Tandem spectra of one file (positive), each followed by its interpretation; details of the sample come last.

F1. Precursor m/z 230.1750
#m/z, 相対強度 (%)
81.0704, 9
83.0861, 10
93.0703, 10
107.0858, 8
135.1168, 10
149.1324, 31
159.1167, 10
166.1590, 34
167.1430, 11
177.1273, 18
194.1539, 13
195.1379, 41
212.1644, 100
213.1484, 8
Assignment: Ion C12H24NO3+, likely [M+H]+ of C12H23NO3; structure open. Likely class: Fatty Acyls. Confidence 0.97. Retention time: 6.6 min.
Assigned peaks: 81.0704 C6H9+; 83.0861 C6H11+; 93.0703 C7H9+; 107.0858 C8H11+; 135.1168 C10H15+ (loss of C2H9NO3); 149.1324 C11H17+ (loss of CH7NO3); 159.1167 C12H15+ (loss of H9NO3); 166.1590 C11H20N+ (loss of CH2O2 + H2O); 167.1430 C11H19O+ (loss of CH5NO2); 177.1273 C12H17O+ (loss of 2 H2O + NH3); 194.1539 C12H20NO+ (loss of 2 H2O); 195.1379 C12H19O2+ (loss of H2O + NH3); 212.1644 C12H22NO2+ (loss of H2O); 213.1484 C12H21O3+ (loss of NH3)
Possible structures for C12H23NO3 [M+H]+ (probability): 12-amino-12-oxododecanoic acid, NC(=O)CCCCCCCCCCC(=O)O (in silico), p=0.21; something else, p=0.79

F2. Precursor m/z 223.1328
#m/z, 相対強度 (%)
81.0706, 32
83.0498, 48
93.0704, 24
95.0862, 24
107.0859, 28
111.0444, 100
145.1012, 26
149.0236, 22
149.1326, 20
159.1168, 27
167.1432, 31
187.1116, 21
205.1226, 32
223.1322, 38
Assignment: Composition C13H19O3+; not identified further. Confidence 1.00. Retention time: 6.6 min.
Assigned peaks: 81.0706 C6H9+; 83.0498 C5H7O+; 93.0704 C7H9+; 95.0862 C7H11+; 107.0859 C8H11+; 111.0444 C6H7O2+; 145.1012 C11H13+ (loss of C2H6O3); 149.1326 C11H17+ (loss of C2H2O3); 159.1168 C12H15+ (loss of CH2O2 + H2O); 167.1432 C11H19O+ (loss of C2O2); 187.1116 C13H15O+ (loss of 2 H2O); 205.1226 C13H17O2+ (loss of H2O); 223.1322 C13H19O3+ precursor

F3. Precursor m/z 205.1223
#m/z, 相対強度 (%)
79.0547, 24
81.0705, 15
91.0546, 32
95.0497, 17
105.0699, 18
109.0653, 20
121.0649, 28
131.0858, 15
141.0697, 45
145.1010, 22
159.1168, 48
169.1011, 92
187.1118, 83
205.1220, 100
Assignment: Composition C13H17O2+; not identified further. Confidence 0.99. Retention time: 6.7 min.
Assigned peaks: 79.0547 C6H7+; 81.0705 C6H9+; 91.0546 C7H7+; 95.0497 C6H7O+; 105.0699 C8H9+; 109.0653 C7H9O+ (loss of C6H8O); 121.0649 C8H9O+ (loss of C5H8O); 131.0858 C10H11+ (loss of C3H6O2); 141.0697 C11H9+ (loss of C2H8O2); 145.1010 C11H13+ (loss of C2H4O2); 159.1168 C12H15+ (loss of CH2O2); 169.1011 C13H13+ (loss of 2 H2O); 187.1118 C13H15O+ (loss of H2O); 205.1220 C13H17O2+ precursor

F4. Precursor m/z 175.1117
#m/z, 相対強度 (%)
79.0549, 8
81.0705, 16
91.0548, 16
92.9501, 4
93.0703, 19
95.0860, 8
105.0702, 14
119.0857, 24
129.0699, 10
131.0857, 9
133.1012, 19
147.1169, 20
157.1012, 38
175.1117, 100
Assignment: Composition C12H15O+; not identified further. Possibly formed in the source. Confidence 1.00. Retention time: 6.9 min.
Assigned peaks: 79.0549 C6H7+ (loss of C6H8O); 81.0705 C6H9+ (loss of C6H6O); 91.0548 C7H7+ (loss of C5H8O); 93.0703 C7H9+ (loss of C5H6O); 95.0860 C7H11+ (loss of C5H4O); 105.0702 C8H9+ (loss of C4H6O); 119.0857 C9H11+ (loss of C3H4O); 129.0699 C10H9+ (loss of C2H6O); 131.0857 C10H11+ (loss of C2H4O); 133.1012 C10H13+ (loss of C2H2O); 147.1169 C11H15+ (loss of CO); 157.1012 C12H13+ (loss of H2O); 175.1117 C12H15O+ precursor

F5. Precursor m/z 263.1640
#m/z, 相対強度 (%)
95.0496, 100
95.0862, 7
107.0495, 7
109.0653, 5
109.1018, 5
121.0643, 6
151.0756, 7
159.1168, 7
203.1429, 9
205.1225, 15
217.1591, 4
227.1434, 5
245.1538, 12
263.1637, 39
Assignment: Composition C16H23O3+; not identified further. Confidence 0.99. Retention time: 6.9 min.
Assigned peaks: 95.0496 C6H7O+; 95.0862 C7H11+; 107.0495 C7H7O+; 109.0653 C7H9O+; 109.1018 C8H13+; 121.0643 C8H9O+; 151.0756 C9H11O2+; 159.1168 C12H15+; 203.1429 C14H19O+ (loss of C2H4O2); 205.1225 C13H17O2+ (loss of C3H6O); 217.1591 C15H21O+ (loss of CH2O2); 227.1434 C16H19O+ (loss of 2 H2O); 245.1538 C16H21O2+ (loss of H2O); 263.1637 C16H23O3+ precursor

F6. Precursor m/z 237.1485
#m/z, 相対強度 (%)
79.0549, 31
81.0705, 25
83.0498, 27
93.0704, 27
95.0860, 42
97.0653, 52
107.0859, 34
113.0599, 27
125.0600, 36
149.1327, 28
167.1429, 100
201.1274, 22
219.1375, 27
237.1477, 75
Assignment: Composition C14H21O3+; not identified further. Confidence 1.00. Retention time: 7.0 min.
Assigned peaks: 79.0549 C6H7+; 81.0705 C6H9+; 83.0498 C5H7O+; 93.0704 C7H9+; 95.0860 C7H11+; 97.0653 C6H9O+; 107.0859 C8H11+; 113.0599 C6H9O2+; 125.0600 C7H9O2+; 149.1327 C11H17+ (loss of C3H4O3); 167.1429 C11H19O+ (loss of C3H2O2); 201.1274 C14H17O+ (loss of 2 H2O); 237.1477 C14H21O3+ precursor

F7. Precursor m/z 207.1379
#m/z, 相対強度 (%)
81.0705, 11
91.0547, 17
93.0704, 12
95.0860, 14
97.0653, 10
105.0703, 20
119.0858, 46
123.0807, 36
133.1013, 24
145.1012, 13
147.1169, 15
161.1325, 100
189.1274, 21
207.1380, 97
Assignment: Composition C13H19O2+; not identified further. Confidence 1.00. Retention time: 7.3 min.
Assigned peaks: 81.0705 C6H9+; 91.0547 C7H7+; 93.0704 C7H9+; 95.0860 C7H11+; 97.0653 C6H9O+; 105.0703 C8H9+; 119.0858 C9H11+ (loss of C4H8O2); 123.0807 C8H11O+ (loss of C5H8O); 133.1013 C10H13+ (loss of C3H6O2); 145.1012 C11H13+ (loss of C2H6O2); 147.1169 C11H15+ (loss of C2H4O2); 161.1325 C12H17+ (loss of CH2O2); 189.1274 C13H17O+ (loss of H2O); 207.1380 C13H19O2+ precursor

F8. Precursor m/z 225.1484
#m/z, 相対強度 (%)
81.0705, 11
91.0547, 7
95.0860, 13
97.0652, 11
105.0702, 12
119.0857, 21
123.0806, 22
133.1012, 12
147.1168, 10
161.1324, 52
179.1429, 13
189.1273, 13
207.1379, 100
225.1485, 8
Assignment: Composition C13H21O3+; not identified further. Confidence 1.00. Retention time: 7.3 min.
Assigned peaks: 81.0705 C6H9+; 91.0547 C7H7+; 95.0860 C7H11+; 97.0652 C6H9O+; 105.0702 C8H9+; 119.0857 C9H11+; 123.0806 C8H11O+; 133.1012 C10H13+ (loss of C3H8O3); 147.1168 C11H15+ (loss of C2H6O3); 161.1324 C12H17+ (loss of CH2O2 + H2O); 179.1429 C12H19O+ (loss of CH2O2); 189.1273 C13H17O+ (loss of 2 H2O); 207.1379 C13H19O2+ (loss of H2O); 225.1485 C13H21O3+ precursor

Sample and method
Mass spectrometer: Q Exactive
Study design: Dissolved organic matter from seawater collected during a student cruise in the California Current Ecosystem was extracted on PPL cartridges and profiled by LC-MS.
Run type: blank
Study: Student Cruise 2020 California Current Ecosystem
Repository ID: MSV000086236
